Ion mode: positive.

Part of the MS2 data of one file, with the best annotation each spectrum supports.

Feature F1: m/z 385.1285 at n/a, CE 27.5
strong (>30%): 310.0473 [C17H10O6+•] 325.0708 [C18H13O6+ (loss of C3H8O)] 337.0707 [C19H13O6+ (loss of C2H8O)] 367.1178 [C21H19O6+ (loss of H2O)] 385.1280 [C21H21O7+ (precursor)]
medium (5-30%): 168.0056 309.0402 352.0946 [C20H16O6+•]
weak (<5%): 97.0654 [C6H9O+] 311.0544 [C17H11O6+ (loss of C4H10O)]
Ion C21H21O7+, likely [M+H]+ of C21H20O7; structure open.

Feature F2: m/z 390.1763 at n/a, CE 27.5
strong (>30%): 122.0603 [C7H8NO+] 140.0708 [C7H10NO2+] 228.1233 [C11H18NO4+]
medium (5-30%): 69.0345 [C4H5O+] 85.0292 [C4H5O2+] 98.0972 [C6H12N+] 124.0760 [C7H10NO+] 142.0862 [C7H12NO2+] 154.0866 [C8H12NO2+] 210.1127 [C11H16NO3+]
Ion C17H28NO9+, likely [M+H]+ of C17H27NO9; structure open.

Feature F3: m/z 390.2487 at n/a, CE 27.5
strong (>30%): 71.0500 [C4H7O+] 123.1171 [C9H15+] 193.1589 [C13H21O+] 211.1694 [C13H23O2+]
medium (5-30%): 81.0706 [C6H9+] 85.0291 [C4H5O2+] 121.1015 [C9H13+] 165.1274 [C11H17O+] 175.1484 [C13H19+] 373.0382
Ion C19H36NO7+, likely [M+NH4]+ of C19H32O7; structure open.

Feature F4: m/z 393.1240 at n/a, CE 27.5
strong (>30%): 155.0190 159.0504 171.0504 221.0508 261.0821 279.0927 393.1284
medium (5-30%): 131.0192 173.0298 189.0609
Unassigned.

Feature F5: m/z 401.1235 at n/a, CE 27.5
strong (>30%): 310.0474 [C17H10O6+•] 325.0709 [C18H13O6+ (loss of C3H8O2)]
medium (5-30%): 59.0479 309.0393 315.0862 [C17H15O6+ (loss of C4H6O2)] 330.1098 383.1091 401.1213 [C21H21O8+ (precursor)]
weak (<5%): 167.0704 [C9H11O3+] 168.0057
Ion C21H21O8+, likely [M+H]+ of C21H20O8; structure open.

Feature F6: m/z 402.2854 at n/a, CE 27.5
strong (>30%): 67.0551 [C5H7+] 69.0708 [C5H9+] 79.0550 [C6H7+] 81.0707 [C6H9+] 91.0549 [C7H7+] 93.0705 [C7H9+] 95.0863 [C7H11+] 107.0862 [C8H11+] 255.1594 [C14H23O4+] 269.1751 [C15H25O4+]
Ion C21H40NO6+, likely [M+NH4]+ of C21H36O6; structure open.

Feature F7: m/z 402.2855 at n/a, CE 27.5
strong (>30%): 67.0551 [C5H7+] 81.0707 [C6H9+] 91.0549 [C7H7+] 95.0864 [C7H11+] 105.0705 [C8H9+] 109.1016 [C8H13+] 133.1016 [C10H13+] 253.1440 275.2007 [C18H27O2+] 367.2473 [C21H35O5+ (loss of H2O + NH3)]
Ion C21H40NO6+, likely [M+NH4]+ of C21H36O6; structure open.

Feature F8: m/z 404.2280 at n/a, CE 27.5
strong (>30%): 99.0446 [C5H7O2+] 109.1017 [C8H13+] 207.1382 [C13H19O2+] 225.1485 [C13H21O3+]
medium (5-30%): 71.0499 [C4H7O+] 107.0861 [C8H11+] 123.0810 [C8H11O+] 151.0754 [C9H11O2+] 167.1069 [C10H15O2+] 183.1391 [C11H19O2+]
Ion C19H34NO8+, likely [M+NH4]+ of C19H30O8; structure open.

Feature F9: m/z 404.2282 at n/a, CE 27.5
strong (>30%): 189.1276 [C13H17O+]
medium (5-30%): 85.0291 [C4H5O2+] 105.0704 [C8H9+] 119.0858 [C9H11+] 127.0393 [C6H7O3+] 145.1016 [C11H13+] 147.1171 [C11H15+] 149.0965 [C10H13O+] 207.1380 [C13H19O2+]
weak (<5%): 167.1068 [C10H15O2+]
Ion C19H34NO8+, likely [M+NH4]+ of C19H30O8; structure open. Likely class: Prenol lipids.

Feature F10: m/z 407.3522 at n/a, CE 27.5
strong (>30%): 69.0707 [C5H9+] 81.0706 [C6H9+] 95.0861 [C7H11+] 99.0446 [C5H7O2+] 125.0600 [C7H9O2+] 389.3414 [C26H45O2+ (loss of H2O)]
medium (5-30%): 55.0551 [C4H7+] 57.0708 [C4H9+] 83.0862 [C6H11+] 109.1016 [C8H13+]
Composition C26H47O3+; not identified further.

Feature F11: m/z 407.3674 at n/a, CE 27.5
strong (>30%): 69.0708 [C5H9+] 81.0706 [C6H9+] 95.0861 [C7H11+] 107.0860 [C8H11+] 109.1016 [C8H13+] 121.1015 [C9H13+] 407.3676 [C30H47+ (precursor)]
medium (5-30%): 105.0704 [C8H9+] 119.0859 [C9H11+] 147.1169 [C11H15+]
Composition C30H47+; not identified further.

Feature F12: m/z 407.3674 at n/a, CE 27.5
strong (>30%): 69.0708 [C5H9+] 81.0706 [C6H9+] 93.0705 [C7H9+] 95.0861 [C7H11+] 107.0861 [C8H11+] 109.1016 [C8H13+] 119.0859 [C9H11+] 121.1015 [C9H13+] 133.1013 [C10H13+] 407.3679 [C30H47+ (precursor)]
Composition C30H47+; not identified further.

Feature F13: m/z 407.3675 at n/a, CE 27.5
strong (>30%): 81.0706 [C6H9+] 95.0862 [C7H11+] 107.0860 [C8H11+] 109.1017 [C8H13+] 119.0859 [C9H11+] 121.1016 [C9H13+] 133.1015 [C10H13+] 217.1953 [C16H25+] 407.3675 [C30H47+ (precursor)]
medium (5-30%): 123.1172 [C9H15+]
Composition C30H47+; not identified further.

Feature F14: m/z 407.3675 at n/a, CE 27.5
strong (>30%): 81.0706 [C6H9+] 95.0861 [C7H11+] 107.0860 [C8H11+] 109.1016 [C8H13+] 119.0859 [C9H11+] 121.1015 [C9H13+] 133.1015 [C10H13+] 407.3675 [C30H47+ (precursor)]
medium (5-30%): 105.0704 [C8H9+] 217.1952 [C16H25+]
Composition C30H47+; not identified further.

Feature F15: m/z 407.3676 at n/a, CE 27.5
strong (>30%): 69.0707 [C5H9+] 81.0706 [C6H9+] 93.0705 [C7H9+] 95.0862 [C7H11+] 107.0860 [C8H11+] 109.1017 [C8H13+] 121.1016 [C9H13+] 407.3678 [C30H47+ (precursor)]
medium (5-30%): 119.0860 [C9H11+] 159.1171 [C12H15+]
Composition C30H47+; not identified further.

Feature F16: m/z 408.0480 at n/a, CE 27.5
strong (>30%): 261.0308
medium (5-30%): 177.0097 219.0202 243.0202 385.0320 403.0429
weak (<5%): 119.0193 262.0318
Unassigned.

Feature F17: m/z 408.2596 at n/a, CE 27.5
strong (>30%): 81.0707 [C6H9+] 95.0861 [C7H11+] 105.0704 [C8H9+] 107.0860 [C8H11+] 119.0859 [C9H11+] 125.0964 [C8H13O+] 133.1014 [C10H13+] 175.1483 [C13H19+] 193.1589 [C13H21O+]
medium (5-30%): 93.0705 [C7H9+]
Ion C19H38NO8+, likely [M+NH4]+ of C19H34O8; structure open.

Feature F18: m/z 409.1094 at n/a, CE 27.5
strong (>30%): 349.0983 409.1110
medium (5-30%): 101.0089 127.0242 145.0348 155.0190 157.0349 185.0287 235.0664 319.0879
Unassigned.

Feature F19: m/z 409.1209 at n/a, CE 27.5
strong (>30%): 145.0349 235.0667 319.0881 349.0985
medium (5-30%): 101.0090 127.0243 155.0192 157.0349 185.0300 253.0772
No confident match or formula.

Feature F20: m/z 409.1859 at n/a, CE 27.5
strong (>30%): 161.0964 [C11H13O+] 175.1120 [C12H15O+] 189.1276 [C13H17O+] 217.1226 [C14H17O2+] 235.1331 [C14H19O3+] 409.1862 [C21H29O8+ (precursor)]
medium (5-30%): 105.0704 [C8H9+] 157.1014 [C12H13+] 171.1171 [C13H15+] 199.1120 [C14H15O+]
Ion C21H29O8+, likely [M+H]+ of C21H28O8; structure open.

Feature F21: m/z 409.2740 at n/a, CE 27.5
strong (>30%): 91.0549 [C7H7+] 93.0705 [C7H9+] 95.0498 [C6H7O+] 105.0704 [C8H9+] 119.0859 [C9H11+] 145.1013 [C11H13+] 147.1170 [C11H15+] 175.1120 [C12H15O+] 221.1537 [C14H21O2+] 409.2736 [C27H37O3+ (precursor)]
Composition C27H37O3+; not identified further.

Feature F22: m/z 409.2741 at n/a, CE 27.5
strong (>30%): 81.0706 [C6H9+] 91.0549 [C7H7+] 93.0705 [C7H9+] 95.0498 [C6H7O+] 105.0704 [C8H9+] 119.0860 [C9H11+] 145.1014 [C11H13+] 147.1170 [C11H15+] 221.1538 [C14H21O2+] 409.2731 [C27H37O3+ (precursor)]
Composition C27H37O3+; not identified further.

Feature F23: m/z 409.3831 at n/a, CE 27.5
strong (>30%): 69.0708 [C5H9+] 81.0706 [C6H9+] 93.0705 [C7H9+] 95.0862 [C7H11+] 107.0861 [C8H11+] 109.1018 [C8H13+] 119.0859 [C9H11+] 121.1016 [C9H13+] 123.1172 [C9H15+] 409.3837 [C30H49+ (precursor)]
Composition C30H49+; not identified further.

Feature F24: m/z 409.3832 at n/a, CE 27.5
strong (>30%): 81.0707 [C6H9+] 95.0862 [C7H11+] 109.1017 [C8H13+] 121.1015 [C9H13+] 137.1327 [C10H17+] 409.3856 [C30H49+ (precursor)]
medium (5-30%): 67.0552 [C5H7+] 107.0858 [C8H11+] 123.1173 [C9H15+] 149.1328 [C11H17+]
Composition C30H49+; not identified further.

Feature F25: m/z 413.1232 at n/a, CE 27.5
strong (>30%): 327.0501 [C17H11O7+ (loss of C5H10O)] 413.1232 [C22H21O8+ (precursor)]
medium (5-30%): 97.0653 [C6H9O+] 284.0316 [C15H8O6+•] 287.0548 [C15H11O6+] 312.0258 313.0704 [C17H13O6+] 315.0497 [C16H11O7+ (loss of C6H10O)] 354.0729 [C19H14O7+•] 369.0971 [C20H17O7+ (loss of C2H4O)]
Ion C22H21O8+, likely [M+H]+ of C22H20O8; structure open.

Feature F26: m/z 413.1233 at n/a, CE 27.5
strong (>30%): 168.0055 [C7H4O5+•] 183.0290 [C8H7O5+] 413.1229 [C22H21O8+ (precursor)]
medium (5-30%): 97.0654 [C6H9O+] 186.0160 [C7H6O6+•] 326.0426 341.0656 [C18H13O7+ (loss of C4H8O)] 354.0734 [C19H14O7+•] 369.0970 [C20H17O7+ (loss of C2H4O)] 395.1108
Composition C22H21O8+; not identified further.

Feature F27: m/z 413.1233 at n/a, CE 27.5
strong (>30%): 413.1234 [C22H21O8+ (precursor)]
medium (5-30%): 97.0654 [C6H9O+] 244.0370 [C13H8O5+•] 284.0317 [C15H8O6+•] 287.0549 [C15H11O6+] 313.0708 [C17H13O6+] 315.0500 [C16H11O7+ (loss of C6H10O)] 316.0579 [C16H12O7+•] 327.0501 [C17H11O7+ (loss of C5H10O)] 369.0973 [C20H17O7+ (loss of C2H4O)]
Ion C22H21O8+, likely [M+H]+ of C22H20O8; structure open.

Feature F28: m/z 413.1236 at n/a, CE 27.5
strong (>30%): 413.1237 [C22H21O8+ (precursor)]
medium (5-30%): 97.0655 [C6H9O+] 244.0373 [C13H8O5+•] 287.0556 [C15H11O6+] 302.0425 [C15H10O7+•] 315.0503 [C16H11O7+ (loss of C6H10O)] 316.0583 [C16H12O7+•] 317.0662 [C16H13O7+ (loss of C6H8O)] 327.0503 [C17H11O7+ (loss of C5H10O)] 369.0977 [C20H17O7+ (loss of C2H4O)]
Ion C22H21O8+, likely [M+H]+ of C22H20O8; structure open.

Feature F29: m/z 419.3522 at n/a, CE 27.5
strong (>30%): 137.0600 [C8H9O2+] 401.3423 [C27H45O2+ (loss of H2O)] 419.3526 [C27H47O3+ (precursor)]
medium (5-30%): 55.0551 [C4H7+] 69.0708 [C5H9+] 81.0706 [C6H9+] 83.0863 [C6H11+] 95.0861 [C7H11+] 109.0652 [C7H9O+] 151.0756 [C9H11O2+]
Composition C27H47O3+; not identified further.

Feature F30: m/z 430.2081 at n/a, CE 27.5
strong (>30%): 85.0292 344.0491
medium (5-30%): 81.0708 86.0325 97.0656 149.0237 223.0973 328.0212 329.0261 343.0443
Unknown.
